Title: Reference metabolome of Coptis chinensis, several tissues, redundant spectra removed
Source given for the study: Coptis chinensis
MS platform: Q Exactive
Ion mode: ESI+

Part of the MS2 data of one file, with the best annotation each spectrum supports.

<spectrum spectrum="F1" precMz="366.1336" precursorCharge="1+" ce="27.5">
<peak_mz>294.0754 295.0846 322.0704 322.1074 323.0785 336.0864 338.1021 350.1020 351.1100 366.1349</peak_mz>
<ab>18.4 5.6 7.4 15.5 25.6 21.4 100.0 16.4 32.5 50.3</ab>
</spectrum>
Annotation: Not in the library, but it fragments like Oxypalmatine (COc1cc2c(cc1OC)-c1cc3ccc(OC)c(OC)c3c(=O)n1CC2) offset by -2.0157 = -H2. So [M+H]+ of C21H19NO5. The scaffold is a hypothesis.
Annotated peaks: 294.0754 C17H12NO4+ loss of C4H8O; 322.0704 C18H12NO5+ loss of C3H8; 322.1074 C19H16NO4+ loss of C2H4O; 323.0785 C18H13NO5+•; 336.0864 C19H14NO5+ loss of C2H6; 338.1021 C19H16NO5+ loss of C2H4; 350.1020 C20H16NO5+ loss of CH4; 351.1100 C20H17NO5+•; 366.1349 precursor

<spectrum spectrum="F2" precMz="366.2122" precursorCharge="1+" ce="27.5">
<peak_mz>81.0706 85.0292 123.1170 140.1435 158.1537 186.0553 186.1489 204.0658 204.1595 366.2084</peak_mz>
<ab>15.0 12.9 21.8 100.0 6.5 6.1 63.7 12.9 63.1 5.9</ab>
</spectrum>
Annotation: Tentative composition C16H32NO8+.
Annotated peaks: 81.0706 C6H9+; 85.0292 C4H5O2+; 123.1170 C9H15+; 140.1435 C9H18N+; 158.1537 C9H20NO+; 186.0553 C11H8NO2+; 186.1489 C10H20NO2+; 204.1595 C10H22NO3+; 366.2084 precursor

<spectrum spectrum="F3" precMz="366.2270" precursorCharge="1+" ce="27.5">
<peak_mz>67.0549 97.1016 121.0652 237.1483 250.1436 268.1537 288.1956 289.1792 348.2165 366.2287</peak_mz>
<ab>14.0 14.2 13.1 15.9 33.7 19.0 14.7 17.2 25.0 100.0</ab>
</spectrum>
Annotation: Composition C20H32NO5+; not identified further.
Annotated peaks: 67.0549 C5H7+; 97.1016 C7H13+; 121.0652 C8H9O+; 237.1483 C14H21O3+; 250.1436 C14H20NO3+; 268.1537 C14H22NO4+ loss of C6H10O; 288.1956 C18H26NO2+ loss of C2H6O3; 289.1792 C18H25O3+ loss of C2H7NO2; 348.2165 C20H30NO4+ loss of H2O; 366.2287 precursor
